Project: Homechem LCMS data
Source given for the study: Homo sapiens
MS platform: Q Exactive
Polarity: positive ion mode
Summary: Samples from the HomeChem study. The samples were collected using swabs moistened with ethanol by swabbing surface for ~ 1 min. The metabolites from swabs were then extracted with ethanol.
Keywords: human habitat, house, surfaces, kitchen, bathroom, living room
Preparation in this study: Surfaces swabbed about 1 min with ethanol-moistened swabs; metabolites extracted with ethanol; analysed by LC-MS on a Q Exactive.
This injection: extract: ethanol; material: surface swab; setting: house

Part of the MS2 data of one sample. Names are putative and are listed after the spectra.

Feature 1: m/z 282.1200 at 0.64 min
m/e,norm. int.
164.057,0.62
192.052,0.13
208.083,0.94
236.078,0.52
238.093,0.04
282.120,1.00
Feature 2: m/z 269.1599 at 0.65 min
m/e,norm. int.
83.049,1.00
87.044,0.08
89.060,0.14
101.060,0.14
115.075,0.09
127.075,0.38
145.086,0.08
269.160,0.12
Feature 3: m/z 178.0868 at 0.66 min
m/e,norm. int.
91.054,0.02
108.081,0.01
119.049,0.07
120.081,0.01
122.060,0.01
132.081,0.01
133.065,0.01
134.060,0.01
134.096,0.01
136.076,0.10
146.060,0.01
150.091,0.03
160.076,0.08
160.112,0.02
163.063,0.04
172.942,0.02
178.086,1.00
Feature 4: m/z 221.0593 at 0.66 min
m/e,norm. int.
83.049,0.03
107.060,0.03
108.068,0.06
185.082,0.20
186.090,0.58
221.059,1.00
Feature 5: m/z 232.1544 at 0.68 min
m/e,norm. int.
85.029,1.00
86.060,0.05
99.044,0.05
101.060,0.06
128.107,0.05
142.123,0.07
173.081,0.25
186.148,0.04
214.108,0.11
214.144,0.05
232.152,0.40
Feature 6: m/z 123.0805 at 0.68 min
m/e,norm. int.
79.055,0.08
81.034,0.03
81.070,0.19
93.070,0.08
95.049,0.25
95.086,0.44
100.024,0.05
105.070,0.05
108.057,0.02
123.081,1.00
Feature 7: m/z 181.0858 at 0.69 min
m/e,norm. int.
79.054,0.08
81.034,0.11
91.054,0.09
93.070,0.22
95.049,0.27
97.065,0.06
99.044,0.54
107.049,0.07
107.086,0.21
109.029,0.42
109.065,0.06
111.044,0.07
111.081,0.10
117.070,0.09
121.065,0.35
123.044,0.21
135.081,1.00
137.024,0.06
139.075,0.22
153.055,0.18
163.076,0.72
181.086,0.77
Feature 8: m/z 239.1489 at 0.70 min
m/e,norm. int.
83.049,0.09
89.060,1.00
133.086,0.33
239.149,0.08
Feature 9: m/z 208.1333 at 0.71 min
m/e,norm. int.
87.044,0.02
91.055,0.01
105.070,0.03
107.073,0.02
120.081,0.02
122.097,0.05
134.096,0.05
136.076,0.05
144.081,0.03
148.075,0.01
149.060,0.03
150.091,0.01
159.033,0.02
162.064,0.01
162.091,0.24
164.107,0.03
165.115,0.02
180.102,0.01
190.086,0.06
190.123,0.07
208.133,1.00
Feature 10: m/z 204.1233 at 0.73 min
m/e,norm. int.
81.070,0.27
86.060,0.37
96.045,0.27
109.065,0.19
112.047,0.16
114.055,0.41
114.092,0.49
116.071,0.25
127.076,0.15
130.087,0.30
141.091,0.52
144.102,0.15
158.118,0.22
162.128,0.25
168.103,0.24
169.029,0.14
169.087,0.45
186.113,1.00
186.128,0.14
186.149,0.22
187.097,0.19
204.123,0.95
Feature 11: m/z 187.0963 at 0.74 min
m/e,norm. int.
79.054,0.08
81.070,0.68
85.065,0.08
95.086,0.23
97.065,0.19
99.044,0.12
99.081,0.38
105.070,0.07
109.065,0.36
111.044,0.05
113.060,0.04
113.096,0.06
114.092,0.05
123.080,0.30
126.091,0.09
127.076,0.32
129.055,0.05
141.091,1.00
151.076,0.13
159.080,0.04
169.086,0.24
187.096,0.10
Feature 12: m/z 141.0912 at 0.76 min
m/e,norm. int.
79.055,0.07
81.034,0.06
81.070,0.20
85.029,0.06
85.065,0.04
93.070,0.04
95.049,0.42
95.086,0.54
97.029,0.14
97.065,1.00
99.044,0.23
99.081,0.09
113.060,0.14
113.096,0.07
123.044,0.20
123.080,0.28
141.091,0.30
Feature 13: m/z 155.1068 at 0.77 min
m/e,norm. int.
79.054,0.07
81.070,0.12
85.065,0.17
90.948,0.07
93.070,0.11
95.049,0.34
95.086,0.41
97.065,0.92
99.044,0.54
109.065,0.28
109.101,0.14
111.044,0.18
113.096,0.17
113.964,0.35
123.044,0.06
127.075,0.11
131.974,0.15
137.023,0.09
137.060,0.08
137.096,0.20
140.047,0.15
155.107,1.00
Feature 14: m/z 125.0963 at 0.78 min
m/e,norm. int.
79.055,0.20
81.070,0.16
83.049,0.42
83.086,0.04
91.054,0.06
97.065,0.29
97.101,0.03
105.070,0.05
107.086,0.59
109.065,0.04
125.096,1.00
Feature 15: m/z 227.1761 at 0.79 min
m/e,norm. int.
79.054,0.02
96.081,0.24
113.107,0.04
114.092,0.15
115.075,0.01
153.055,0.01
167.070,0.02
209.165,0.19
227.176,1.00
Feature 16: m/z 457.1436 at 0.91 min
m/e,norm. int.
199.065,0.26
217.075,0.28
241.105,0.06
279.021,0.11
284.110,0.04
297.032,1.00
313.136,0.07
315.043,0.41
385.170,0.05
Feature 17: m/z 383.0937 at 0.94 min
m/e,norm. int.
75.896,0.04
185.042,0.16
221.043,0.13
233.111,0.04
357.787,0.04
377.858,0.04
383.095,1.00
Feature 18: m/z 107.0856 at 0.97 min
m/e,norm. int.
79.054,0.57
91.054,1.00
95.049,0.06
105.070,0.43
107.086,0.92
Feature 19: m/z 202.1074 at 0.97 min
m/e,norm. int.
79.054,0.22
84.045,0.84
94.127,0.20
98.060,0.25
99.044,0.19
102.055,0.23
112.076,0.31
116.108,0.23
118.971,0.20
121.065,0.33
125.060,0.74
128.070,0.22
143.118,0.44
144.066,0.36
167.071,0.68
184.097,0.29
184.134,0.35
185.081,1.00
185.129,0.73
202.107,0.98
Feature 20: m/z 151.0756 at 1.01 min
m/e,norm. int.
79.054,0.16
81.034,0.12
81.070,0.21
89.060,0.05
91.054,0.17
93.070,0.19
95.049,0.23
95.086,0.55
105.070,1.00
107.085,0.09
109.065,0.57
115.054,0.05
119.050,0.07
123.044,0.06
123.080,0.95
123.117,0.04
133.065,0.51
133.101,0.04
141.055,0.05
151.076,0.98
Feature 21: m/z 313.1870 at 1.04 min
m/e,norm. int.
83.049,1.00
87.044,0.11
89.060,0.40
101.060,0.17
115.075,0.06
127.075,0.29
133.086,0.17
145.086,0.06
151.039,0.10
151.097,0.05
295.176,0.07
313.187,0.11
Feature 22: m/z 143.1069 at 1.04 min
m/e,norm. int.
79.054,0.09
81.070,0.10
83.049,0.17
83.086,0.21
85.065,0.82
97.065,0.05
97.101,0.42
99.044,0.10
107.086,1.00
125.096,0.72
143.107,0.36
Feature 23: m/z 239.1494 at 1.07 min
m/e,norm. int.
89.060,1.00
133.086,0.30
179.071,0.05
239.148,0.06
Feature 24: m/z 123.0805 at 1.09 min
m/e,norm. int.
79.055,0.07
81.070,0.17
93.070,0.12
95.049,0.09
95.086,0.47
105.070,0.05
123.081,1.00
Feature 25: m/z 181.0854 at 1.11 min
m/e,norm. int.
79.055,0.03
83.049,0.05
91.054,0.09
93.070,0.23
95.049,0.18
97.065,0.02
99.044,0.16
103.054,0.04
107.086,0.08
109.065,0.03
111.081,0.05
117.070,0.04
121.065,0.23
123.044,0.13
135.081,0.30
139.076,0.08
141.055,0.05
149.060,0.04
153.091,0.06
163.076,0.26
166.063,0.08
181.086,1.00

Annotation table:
1 (282.1200): Ion C11H16N5O4+, likely [M+H]+ of C11H15N5O4; structure open. Likely class: Imidazopyrimidines.
2 (269.1599): Main product ions: 145.086 C7H13O3+, 127.075 C7H11O2+, 115.075 C6H11O2+, 101.060 C5H9O2+, 89.060 C4H9O2+, 83.049 C5H7O+. Ion C11H25O7+, likely [M+H]+ of C11H24O7; structure open. Likely class: Organooxygen compounds.
Chance of each structure for C11H24O7 [M+H]+: OCCOCCOCCOCC(CO)(CO)CO: 0.14; OCCOCC(CO)(COCCO)COCCO: 0.03; OCCOCCC(O)C(O)(CO)CCOCCO: 0.03; none of these: 0.80
3 (178.0868): Ion C10H12NO2+, likely [M+H]+ of C10H11NO2; structure open.
Chance of each structure for C10H11NO2 [M+H]+: 5-Hydroxytryptophol, OCCc1c[nH]c2ccc(O)cc12: 0.14; none of these: 0.86
4 (221.0593): Ion formula C10H10ClN4+; adduct and structure open.
5 (232.1544): acylcarnitine; CAR 4:0; C11H21NO4; [M+H]+.
6 (123.0805): Ion formula C8H11O+; adduct and structure open.
7 (181.0858): Ion formula C10H13O3+; adduct and structure open.
8 (239.1489): Fragments: 133.086 C6H13O3+, 89.060 C4H9O2+. Ion formula C10H23O6+; adduct and structure open. Likely class: Organooxygen compounds. Possibly formed in the source.
9 (208.1333): Ion formula C12H18NO2+; adduct and structure open.
10 (204.1233): Ion formula C9H18NO4+; adduct and structure open.
11 (187.0963): Ion formula C9H15O4+; adduct and structure open.
12 (141.0912): Ion formula C8H13O2+; adduct and structure open.
13 (155.1068): Fragments: 137.096 C9H13O+, 109.065 C7H9O+, 99.044 C5H7O2+, 97.065 C6H9O+, 95.086 C7H11+, 95.049 C6H7O+. Ion formula C9H15O2+; adduct and structure open.
14 (125.0963): Fragments: 107.086 C8H11+, 97.065 C6H9O+, 83.049 C5H7O+, 79.055 C6H7+. Ion formula C8H13O+; adduct and structure open. Likely class: Organooxygen compounds.
15 (227.1761): Ion formula C12H23N2O2+; adduct and structure open.
16 (457.1436): Not annotated.
17 (383.0937): Unknown.
18 (107.0856): Ion formula C8H11+; adduct and structure open.
19 (202.1074): Ion formula C9H16NO4+; adduct and structure open.
20 (151.0756): Ion formula C9H11O2+; adduct and structure open.
21 (313.1870): Ion C13H29O8+, likely [M+H]+ of C13H28O8; structure open.
Chance of each structure for C13H28O8 [M+H]+: pentaerythritol ethoxylate (3/4 EO/OH), OCCOCC(COCCO)(COCCO)COCCO: 0.17; OCCOCCOCC(CO)(COCCO)COCCO: 0.05; none of these: 0.78
22 (143.1069): Ion C8H15O2+, likely [M+H]+ of C8H14O2; structure open.
23 (239.1494): Ion formula C10H23O6+; adduct and structure open. Likely class: Organooxygen compounds. Possibly formed in the source.
24 (123.0805): Ion formula C8H11O+; adduct and structure open.
25 (181.0854): Ion formula C10H13O3+; adduct and structure open.
